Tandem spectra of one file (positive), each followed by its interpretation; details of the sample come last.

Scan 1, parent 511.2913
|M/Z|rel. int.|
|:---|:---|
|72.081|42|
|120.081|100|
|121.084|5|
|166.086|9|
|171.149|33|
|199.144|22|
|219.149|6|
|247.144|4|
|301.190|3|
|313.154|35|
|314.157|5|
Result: Likely formula C28H38N4O5 ([M+H]+, ion C28H39N4O5+). Class: Polypeptides. Confidence 0.98. tR 5.8 min.
Fragment ions: 72.081 = C4H10N+; 120.081 = C8H10N+; 166.086 = C9H12NO2+; 171.149 = C9H19N2O+; 199.144 = C10H19N2O2+; 219.149 = C13H19N2O+; 247.144 = C14H19N2O2+; 313.154 = C18H21N2O3+
Structure candidates for C28H38N4O5 [M+H]+, most likely first: 20% CC(C)C(N)C(=O)NC(C(=O)NC(Cc1ccccc1)C(=O)NC(Cc1ccccc1)C(=O)O)C(C)C (in silico); 3% Bilaid A, CC(C)C(NC(=O)C(N)Cc1ccccc1)C(=O)NC(C(=O)NC(Cc1ccccc1)C(=O)O)C(C)C; 77% none of these

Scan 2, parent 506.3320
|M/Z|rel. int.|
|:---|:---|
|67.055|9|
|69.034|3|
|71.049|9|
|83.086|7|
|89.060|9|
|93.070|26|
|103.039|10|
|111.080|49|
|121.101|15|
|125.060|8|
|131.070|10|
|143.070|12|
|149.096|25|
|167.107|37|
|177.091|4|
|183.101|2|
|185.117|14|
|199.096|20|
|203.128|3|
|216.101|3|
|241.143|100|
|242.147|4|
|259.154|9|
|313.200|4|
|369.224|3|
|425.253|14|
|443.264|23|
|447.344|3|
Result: Likely formula C25H44O9 ([M+NH4]+, ion C25H48NO9+). Class: Carboxylic acids and derivatives. Confidence 0.99. tR 5.8 min.
Fragment ions: 67.055 = C5H7+; 71.049 = C4H7O+; 83.086 = C6H11+; 89.060 = C4H9O2+; 93.070 = C7H9+; 103.039 = C4H7O3+; 111.080 = C7H11O+; 121.101 = C9H13+; 125.060 = C7H9O2+; 131.070 = C6H11O3+; 143.070 = C7H11O3+; 149.096 = C10H13O+; 167.107 = C10H15O2+; 177.091 = C11H13O2+; 185.117 = C10H17O3+; 199.096 = C10H15O4+; 241.143 = C13H21O4+; 259.154 = C13H23O5+; 425.253 = C23H37O7+; 443.264 = C23H39O8+

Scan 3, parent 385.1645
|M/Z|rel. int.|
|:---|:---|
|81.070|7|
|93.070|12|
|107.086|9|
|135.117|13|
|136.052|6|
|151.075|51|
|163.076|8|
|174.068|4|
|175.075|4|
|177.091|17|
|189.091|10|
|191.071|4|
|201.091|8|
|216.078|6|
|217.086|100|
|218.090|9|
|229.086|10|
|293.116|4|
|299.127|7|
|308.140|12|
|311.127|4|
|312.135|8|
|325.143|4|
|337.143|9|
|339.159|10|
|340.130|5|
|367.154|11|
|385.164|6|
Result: Composition C22H25O6+; not identified further. Confidence 0.99. tR 5.8 min.
Fragment ions: 81.070 = C6H9+; 93.070 = C7H9+; 107.086 = C8H11+; 135.117 = C10H15+; 151.075 = C9H11O2+; 163.076 = C10H11O2+; 175.075 = C11H11O2+; 177.091 = C11H13O2+; 189.091 = C12H13O2+; 191.071 = C11H11O3+; 201.091 = C13H13O2+; 217.086 = C13H13O3+; 229.086 = C14H13O3+; 299.127 = C18H19O4+; 308.140 = C20H20O3+•; 325.143 = C20H21O4+; 337.143 = C21H21O4+; 339.159 = C21H23O4+; 367.154 = C22H23O5+; 385.164 = C22H25O6+ (precursor)

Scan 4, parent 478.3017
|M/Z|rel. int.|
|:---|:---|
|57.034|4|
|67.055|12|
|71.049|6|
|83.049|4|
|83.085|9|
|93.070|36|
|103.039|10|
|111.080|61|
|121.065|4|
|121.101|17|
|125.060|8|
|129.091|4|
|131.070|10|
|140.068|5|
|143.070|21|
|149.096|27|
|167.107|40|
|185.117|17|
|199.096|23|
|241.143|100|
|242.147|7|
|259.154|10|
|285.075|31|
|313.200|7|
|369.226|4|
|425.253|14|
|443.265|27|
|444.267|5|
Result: Likely formula C23H40O9 ([M+NH4]+, ion C23H44NO9+). Class: Carboxylic acids and derivatives. Confidence 0.99. tR 5.8 min.
Fragment ions: 67.055 = C5H7+; 71.049 = C4H7O+; 83.085 = C6H11+; 93.070 = C7H9+; 103.039 = C4H7O3+; 111.080 = C7H11O+; 121.101 = C9H13+; 125.060 = C7H9O2+; 131.070 = C6H11O3+; 143.070 = C7H11O3+; 149.096 = C10H13O+; 167.107 = C10H15O2+; 185.117 = C10H17O3+; 199.096 = C10H15O4+; 241.143 = C13H21O4+; 259.154 = C13H23O5+; 313.200 = C17H29O5+; 425.253 = C23H37O7+; 443.265 = C23H39O8+

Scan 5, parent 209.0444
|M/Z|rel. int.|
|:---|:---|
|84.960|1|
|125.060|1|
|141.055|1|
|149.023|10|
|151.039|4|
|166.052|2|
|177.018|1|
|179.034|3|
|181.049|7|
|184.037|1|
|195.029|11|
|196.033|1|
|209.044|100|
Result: Composition C10H9O5+; not identified further. Confidence 1.00. tR 5.8 min.
Fragment ions: 125.060 = C7H9O2+; 149.023 = C8H5O3+; 151.039 = C8H7O3+; 177.018 = C9H5O4+; 179.034 = C9H7O4+; 181.049 = C9H9O4+; 195.029 = C9H7O5+; 209.044 = C10H9O5+ (precursor)

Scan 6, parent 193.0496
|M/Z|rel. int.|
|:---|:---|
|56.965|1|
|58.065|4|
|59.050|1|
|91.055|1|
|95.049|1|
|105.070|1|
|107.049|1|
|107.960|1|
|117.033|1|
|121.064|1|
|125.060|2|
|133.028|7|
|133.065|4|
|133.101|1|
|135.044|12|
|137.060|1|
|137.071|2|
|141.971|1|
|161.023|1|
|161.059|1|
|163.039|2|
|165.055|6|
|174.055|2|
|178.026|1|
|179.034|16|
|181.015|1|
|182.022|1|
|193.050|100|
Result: Composition C10H9O4+; not identified further. Confidence 0.99. tR 5.8 min.
Fragment ions: 107.049 = C7H7O+; 117.033 = C8H5O+; 133.028 = C8H5O2+; 135.044 = C8H7O2+; 137.060 = C8H9O2+; 161.023 = C9H5O3+; 163.039 = C9H7O3+; 165.055 = C9H9O3+; 179.034 = C9H7O4+; 193.050 = C10H9O4+ (precursor)

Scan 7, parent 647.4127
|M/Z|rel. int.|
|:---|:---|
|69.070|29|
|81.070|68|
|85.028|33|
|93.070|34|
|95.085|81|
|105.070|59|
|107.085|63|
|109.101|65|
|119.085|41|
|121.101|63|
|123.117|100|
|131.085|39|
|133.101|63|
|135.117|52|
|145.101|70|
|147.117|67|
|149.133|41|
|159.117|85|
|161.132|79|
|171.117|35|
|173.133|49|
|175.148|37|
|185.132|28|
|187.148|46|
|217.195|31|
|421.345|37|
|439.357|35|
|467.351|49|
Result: Composition C37H59O9+; not identified further. Confidence 0.97. tR 5.8 min.
Fragment ions: 69.070 = C5H9+; 81.070 = C6H9+; 85.028 = C4H5O2+; 93.070 = C7H9+; 95.085 = C7H11+; 105.070 = C8H9+; 107.085 = C8H11+; 109.101 = C8H13+; 119.085 = C9H11+; 121.101 = C9H13+; 123.117 = C9H15+; 131.085 = C10H11+; 133.101 = C10H13+; 135.117 = C10H15+; 145.101 = C11H13+; 147.117 = C11H15+; 149.133 = C11H17+; 159.117 = C12H15+; 161.132 = C12H17+; 171.117 = C13H15+; 173.133 = C13H17+; 175.148 = C13H19+; 185.132 = C14H17+; 187.148 = C14H19+; 217.195 = C16H25+; 421.345 = C30H45O+; 439.357 = C30H47O2+; 467.351 = C31H47O3+

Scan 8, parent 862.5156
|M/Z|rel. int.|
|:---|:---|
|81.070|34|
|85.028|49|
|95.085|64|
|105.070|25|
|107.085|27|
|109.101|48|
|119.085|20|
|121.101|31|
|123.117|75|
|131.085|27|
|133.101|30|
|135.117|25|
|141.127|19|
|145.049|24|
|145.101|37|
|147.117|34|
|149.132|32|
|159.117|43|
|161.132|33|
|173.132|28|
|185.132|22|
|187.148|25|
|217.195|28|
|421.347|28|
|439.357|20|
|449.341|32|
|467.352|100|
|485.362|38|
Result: Likely formula C43H72O16 ([M+NH4]+, ion C43H76NO16+). Class: Prenol lipids. Confidence 0.99. tR 5.8 min.
Fragment ions: 81.070 = C6H9+; 85.028 = C4H5O2+; 95.085 = C7H11+; 105.070 = C8H9+; 107.085 = C8H11+; 109.101 = C8H13+; 119.085 = C9H11+; 121.101 = C9H13+; 123.117 = C9H15+; 131.085 = C10H11+; 133.101 = C10H13+; 135.117 = C10H15+; 141.127 = C9H17O+; 145.049 = C6H9O4+; 145.101 = C11H13+; 147.117 = C11H15+; 149.132 = C11H17+; 159.117 = C12H15+; 161.132 = C12H17+; 173.132 = C13H17+; 185.132 = C14H17+; 187.148 = C14H19+; 217.195 = C16H25+; 421.347 = C30H45O+; 439.357 = C30H47O2+; 449.341 = C31H45O2+; 467.352 = C31H47O3+; 485.362 = C31H49O4+
Structure candidates for C43H72O16 [M+NH4]+, most likely first: 17% Cyclopassifloside III, CC(CCC(O)(COC1OC(CO)C(O)C(O)C1O)C(C)C)C1CCC2(C)C3CCC4C(C)(C(=O)OC5OC(CO)C(O)C(O)C5O)C(O)CC(O)C45CC35CCC12C; 83% none of these

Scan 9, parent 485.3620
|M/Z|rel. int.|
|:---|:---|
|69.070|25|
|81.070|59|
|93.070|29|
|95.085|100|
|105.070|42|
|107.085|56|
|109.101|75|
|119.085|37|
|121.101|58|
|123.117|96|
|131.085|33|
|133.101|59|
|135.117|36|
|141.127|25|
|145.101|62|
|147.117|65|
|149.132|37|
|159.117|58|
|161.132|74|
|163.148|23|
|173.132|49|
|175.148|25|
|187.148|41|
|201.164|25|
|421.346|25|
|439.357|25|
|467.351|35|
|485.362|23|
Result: Composition C31H49O4+; not identified further. Confidence 1.00. tR 5.8 min.
Fragment ions: 69.070 = C5H9+; 81.070 = C6H9+; 93.070 = C7H9+; 95.085 = C7H11+; 105.070 = C8H9+; 107.085 = C8H11+; 109.101 = C8H13+; 119.085 = C9H11+; 121.101 = C9H13+; 123.117 = C9H15+; 131.085 = C10H11+; 133.101 = C10H13+; 135.117 = C10H15+; 141.127 = C9H17O+; 145.101 = C11H13+; 147.117 = C11H15+; 149.132 = C11H17+; 159.117 = C12H15+; 161.132 = C12H17+; 163.148 = C12H19+; 173.132 = C13H17+; 175.148 = C13H19+; 187.148 = C14H19+; 201.164 = C15H21+; 421.346 = C30H45O+; 439.357 = C30H47O2+; 467.351 = C31H47O3+; 485.362 = C31H49O4+ (precursor)

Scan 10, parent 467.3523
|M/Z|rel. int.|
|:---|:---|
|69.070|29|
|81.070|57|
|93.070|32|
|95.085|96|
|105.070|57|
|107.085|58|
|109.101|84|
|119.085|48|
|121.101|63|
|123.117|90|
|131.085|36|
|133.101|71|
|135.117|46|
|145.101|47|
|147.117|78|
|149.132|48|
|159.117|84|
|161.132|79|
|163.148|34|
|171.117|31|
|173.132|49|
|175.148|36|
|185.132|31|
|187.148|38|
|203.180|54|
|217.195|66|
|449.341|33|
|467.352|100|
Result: Composition C31H47O3+; not identified further. Confidence 0.99. tR 5.8 min.
Fragment ions: 69.070 = C5H9+; 81.070 = C6H9+; 93.070 = C7H9+; 95.085 = C7H11+; 105.070 = C8H9+; 107.085 = C8H11+; 109.101 = C8H13+; 119.085 = C9H11+; 121.101 = C9H13+; 123.117 = C9H15+; 131.085 = C10H11+; 133.101 = C10H13+; 135.117 = C10H15+; 145.101 = C11H13+; 147.117 = C11H15+; 149.132 = C11H17+; 159.117 = C12H15+; 161.132 = C12H17+; 163.148 = C12H19+; 171.117 = C13H15+; 173.132 = C13H17+; 175.148 = C13H19+; 185.132 = C14H17+; 187.148 = C14H19+; 203.180 = C15H23+; 217.195 = C16H25+; 449.341 = C31H45O2+; 467.352 = C31H47O3+ (precursor)

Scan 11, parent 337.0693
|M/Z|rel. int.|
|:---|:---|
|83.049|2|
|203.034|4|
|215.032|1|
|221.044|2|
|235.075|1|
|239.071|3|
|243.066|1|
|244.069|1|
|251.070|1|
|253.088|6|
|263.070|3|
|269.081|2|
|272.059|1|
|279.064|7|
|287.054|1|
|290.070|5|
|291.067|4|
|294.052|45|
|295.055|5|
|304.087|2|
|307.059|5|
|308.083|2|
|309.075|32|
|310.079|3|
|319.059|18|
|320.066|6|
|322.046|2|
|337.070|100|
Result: Composition C19H13O6+; not identified further. Confidence 1.00. tR 5.8 min.
Fragment ions: 203.034 = C11H7O4+; 221.044 = C11H9O5+; 239.071 = C15H11O3+; 263.070 = C17H11O3+; 279.064 = C17H11O4+; 291.067 = C18H11O4+; 294.052 = C17H10O5+•; 307.059 = C18H11O5+; 309.075 = C18H13O5+; 319.059 = C19H11O5+; 337.070 = C19H13O6+ (precursor)

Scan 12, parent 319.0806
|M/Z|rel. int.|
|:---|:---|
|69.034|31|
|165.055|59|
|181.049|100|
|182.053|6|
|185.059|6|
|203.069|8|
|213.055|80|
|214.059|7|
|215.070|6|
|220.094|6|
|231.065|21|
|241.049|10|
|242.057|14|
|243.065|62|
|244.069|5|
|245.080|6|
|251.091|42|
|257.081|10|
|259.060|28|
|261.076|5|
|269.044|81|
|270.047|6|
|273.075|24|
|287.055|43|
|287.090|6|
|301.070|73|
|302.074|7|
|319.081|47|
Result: Likely formula C16H14O7 ([M+H]+, ion C16H15O7+). Confidence 0.90. tR 5.8 min.
Fragment ions: 69.034 = C4H5O+; 165.055 = C9H9O3+; 181.049 = C9H9O4+; 185.059 = C12H9O2+; 203.069 = C12H11O3+; 213.055 = C13H9O3+; 215.070 = C13H11O3+; 231.065 = C13H11O4+; 241.049 = C14H9O4+; 242.057 = C14H10O4+•; 243.065 = C14H11O4+; 245.080 = C14H13O4+; 257.081 = C15H13O4+; 259.060 = C14H11O5+; 261.076 = C14H13O5+; 269.044 = C15H9O5+; 273.075 = C15H13O5+; 287.055 = C15H11O6+; 301.070 = C16H13O6+; 319.081 = C16H15O7+ (precursor)
Structure candidates for C16H14O7 [M+H]+, most likely first: 37% COC(=O)C1c2c(oc3cc(CO)cc(O)c3c2=O)C=CC1O; 8% COC(=O)C12Oc3cc(CO)cc(O)c3C(=O)C1=CC=CC2O; 55% none of these

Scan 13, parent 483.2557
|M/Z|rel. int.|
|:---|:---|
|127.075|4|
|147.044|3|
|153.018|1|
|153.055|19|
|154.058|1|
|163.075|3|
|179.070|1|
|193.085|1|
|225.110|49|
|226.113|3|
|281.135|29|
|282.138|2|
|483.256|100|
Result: Likely formula C23H40O9 ([M+Na]+, ion C23H40NaO9+). Confidence 0.96. tR 5.9 min.
Fragment ions: 127.075 = C7H11O2+; 147.044 = C9H7O2+; 153.055 = C8H9O3+; 163.075 = C10H11O2+; 225.110 = C10H18NaO4+; 281.135 = C13H22NaO5+; 483.256 = C23H40NaO9+ (precursor)

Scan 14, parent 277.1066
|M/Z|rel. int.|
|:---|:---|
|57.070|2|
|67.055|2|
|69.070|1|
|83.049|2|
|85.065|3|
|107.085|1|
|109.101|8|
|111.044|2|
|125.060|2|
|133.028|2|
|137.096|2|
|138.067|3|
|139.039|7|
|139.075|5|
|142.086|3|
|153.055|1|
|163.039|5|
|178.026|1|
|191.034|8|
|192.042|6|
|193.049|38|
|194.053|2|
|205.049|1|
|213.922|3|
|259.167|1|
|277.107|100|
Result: Likely formula C15H16O5 ([M+H]+, ion C15H17O5+). Confidence 0.97. tR 5.9 min.
Fragment ions: 57.070 = C4H9+; 67.055 = C5H7+; 83.049 = C5H7O+; 85.065 = C5H9O+; 109.101 = C8H13+; 111.044 = C6H7O2+; 125.060 = C7H9O2+; 133.028 = C8H5O2+; 137.096 = C9H13O+; 139.039 = C7H7O3+; 139.075 = C8H11O2+; 163.039 = C9H7O3+; 191.034 = C10H7O4+; 192.042 = C10H8O4+•; 193.049 = C10H9O4+; 277.107 = C15H17O5+ (precursor)

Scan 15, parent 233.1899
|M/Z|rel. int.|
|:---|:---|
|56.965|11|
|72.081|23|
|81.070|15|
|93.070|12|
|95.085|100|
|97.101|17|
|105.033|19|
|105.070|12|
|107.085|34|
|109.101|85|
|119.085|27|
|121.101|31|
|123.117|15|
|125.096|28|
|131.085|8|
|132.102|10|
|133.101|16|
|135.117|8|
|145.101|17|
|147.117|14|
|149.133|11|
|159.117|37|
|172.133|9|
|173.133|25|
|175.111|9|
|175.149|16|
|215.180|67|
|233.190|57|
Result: Composition C16H25O+; not identified further. Confidence 1.00. tR 5.9 min.
Fragment ions: 81.070 = C6H9+; 93.070 = C7H9+; 95.085 = C7H11+; 97.101 = C7H13+; 105.033 = C7H5O+; 105.070 = C8H9+; 107.085 = C8H11+; 109.101 = C8H13+; 119.085 = C9H11+; 121.101 = C9H13+; 123.117 = C9H15+; 125.096 = C8H13O+; 131.085 = C10H11+; 133.101 = C10H13+; 135.117 = C10H15+; 145.101 = C11H13+; 147.117 = C11H15+; 149.133 = C11H17+; 159.117 = C12H15+; 173.133 = C13H17+; 175.111 = C12H15O+; 175.149 = C13H19+; 215.180 = C16H23+; 233.190 = C16H25O+ (precursor)

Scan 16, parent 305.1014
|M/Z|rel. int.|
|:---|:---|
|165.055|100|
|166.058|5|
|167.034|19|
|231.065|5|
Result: Likely formula C16H16O6 ([M+H]+, ion C16H17O6+). Confidence 0.95. tR 5.9 min.
Fragment ions: 165.055 = C9H9O3+; 167.034 = C8H7O4+; 231.065 = C13H11O4+

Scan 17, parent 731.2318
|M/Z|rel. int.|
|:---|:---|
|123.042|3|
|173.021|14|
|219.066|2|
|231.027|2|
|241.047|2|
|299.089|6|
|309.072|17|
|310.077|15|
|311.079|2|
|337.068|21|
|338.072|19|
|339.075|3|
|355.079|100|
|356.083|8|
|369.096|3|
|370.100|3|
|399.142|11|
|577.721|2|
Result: Unknown. tR 5.9 min.

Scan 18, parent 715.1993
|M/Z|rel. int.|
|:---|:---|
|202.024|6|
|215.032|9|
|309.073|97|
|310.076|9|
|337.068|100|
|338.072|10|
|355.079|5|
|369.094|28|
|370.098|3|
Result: Composition C36H36NaO14+; not identified further. Confidence 0.98. tR 6.0 min.
Fragment ions: 215.032 = C10H8NaO4+; 309.073 = C16H14NaO5+; 337.068 = C17H14NaO6+; 355.079 = C17H16NaO7+; 369.094 = C18H18NaO7+
Structure candidates for C18H18O7 [2M+Na]+, most likely first: 14% COCc1c(O)cc(C)cc1Oc1c(C)c2c(c(O)c1O)C(=O)OC2; 6% COC(=O)c1c(C)c(Oc2cc(C)cc(O)c2C=O)c(O)c(C)c1O; 80% none of these

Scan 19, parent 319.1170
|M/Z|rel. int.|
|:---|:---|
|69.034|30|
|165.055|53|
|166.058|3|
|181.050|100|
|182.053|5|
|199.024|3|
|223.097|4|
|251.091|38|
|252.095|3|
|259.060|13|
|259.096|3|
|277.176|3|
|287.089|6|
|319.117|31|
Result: Putatively Dechlorogriseofulvin (C17H18O6, [M+H]+): O1c2cc(OC)cc(OC)c2C(=O)C12C(OC)=CC(=O)CC2C. tR 6.0 min.
Fragment ions: 69.034 = C4H5O+; 165.055 = C9H9O3+; 181.050 = C9H9O4+; 223.097 = C12H15O4+; 251.091 = C13H15O5+; 259.096 = C15H15O4+; 319.117 = C17H19O6+ (precursor)

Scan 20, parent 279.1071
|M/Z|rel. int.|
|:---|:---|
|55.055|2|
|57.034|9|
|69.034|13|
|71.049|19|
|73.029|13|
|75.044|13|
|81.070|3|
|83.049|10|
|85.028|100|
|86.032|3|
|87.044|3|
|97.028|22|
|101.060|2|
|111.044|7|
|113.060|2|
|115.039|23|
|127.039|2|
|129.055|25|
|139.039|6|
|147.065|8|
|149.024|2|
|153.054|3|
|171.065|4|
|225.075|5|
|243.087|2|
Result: Composition C11H19O8+; not identified further. Confidence 0.99. tR 6.0 min.
Fragment ions: 57.034 = C3H5O+; 69.034 = C4H5O+; 71.049 = C4H7O+; 73.029 = C3H5O2+; 75.044 = C3H7O2+; 83.049 = C5H7O+; 85.028 = C4H5O2+; 97.028 = C5H5O2+; 111.044 = C6H7O2+; 115.039 = C5H7O3+; 129.055 = C6H9O3+; 139.039 = C7H7O3+; 147.065 = C6H11O4+; 225.075 = C11H13O5+

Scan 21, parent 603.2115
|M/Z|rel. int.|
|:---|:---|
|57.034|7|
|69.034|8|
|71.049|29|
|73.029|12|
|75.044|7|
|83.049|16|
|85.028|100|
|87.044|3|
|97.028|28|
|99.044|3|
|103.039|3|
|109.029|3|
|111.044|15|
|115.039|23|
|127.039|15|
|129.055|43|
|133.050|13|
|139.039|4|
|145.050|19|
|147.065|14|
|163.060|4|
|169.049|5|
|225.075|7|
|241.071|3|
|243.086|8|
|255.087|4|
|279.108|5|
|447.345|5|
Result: Composition C23H39O18+; not identified further. Class: Organooxygen compounds. Confidence 0.98. tR 6.0 min.
Fragment ions: 57.034 = C3H5O+; 69.034 = C4H5O+; 71.049 = C4H7O+; 73.029 = C3H5O2+; 75.044 = C3H7O2+; 83.049 = C5H7O+; 85.028 = C4H5O2+; 97.028 = C5H5O2+; 111.044 = C6H7O2+; 115.039 = C5H7O3+; 127.039 = C6H7O3+; 129.055 = C6H9O3+; 133.050 = C5H9O4+; 145.050 = C6H9O4+; 147.065 = C6H11O4+; 163.060 = C6H11O5+; 169.049 = C8H9O4+; 225.075 = C11H13O5+; 243.086 = C11H15O6+; 279.108 = C11H19O8+

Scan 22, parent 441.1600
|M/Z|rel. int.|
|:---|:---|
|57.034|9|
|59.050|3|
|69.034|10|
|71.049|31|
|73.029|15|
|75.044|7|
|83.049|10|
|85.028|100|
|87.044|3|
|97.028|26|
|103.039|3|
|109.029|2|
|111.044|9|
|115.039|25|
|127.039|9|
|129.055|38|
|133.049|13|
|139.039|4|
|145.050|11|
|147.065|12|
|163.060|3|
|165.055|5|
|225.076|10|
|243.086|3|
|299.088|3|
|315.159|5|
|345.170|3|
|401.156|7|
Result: Composition C17H29O13+; not identified further. Confidence 0.98. tR 6.0 min.
Fragment ions: 57.034 = C3H5O+; 69.034 = C4H5O+; 71.049 = C4H7O+; 73.029 = C3H5O2+; 75.044 = C3H7O2+; 83.049 = C5H7O+; 85.028 = C4H5O2+; 97.028 = C5H5O2+; 111.044 = C6H7O2+; 115.039 = C5H7O3+; 127.039 = C6H7O3+; 129.055 = C6H9O3+; 133.049 = C5H9O4+; 145.050 = C6H9O4+; 147.065 = C6H11O4+; 165.055 = C9H9O3+; 225.076 = C11H13O5+

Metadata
Acquired on: Q-Exactive plus
Dose: concentration level 1
Method: MS1 resolution 17K, TOP8
Material: NIH standard mixture
Run type: standard
Study: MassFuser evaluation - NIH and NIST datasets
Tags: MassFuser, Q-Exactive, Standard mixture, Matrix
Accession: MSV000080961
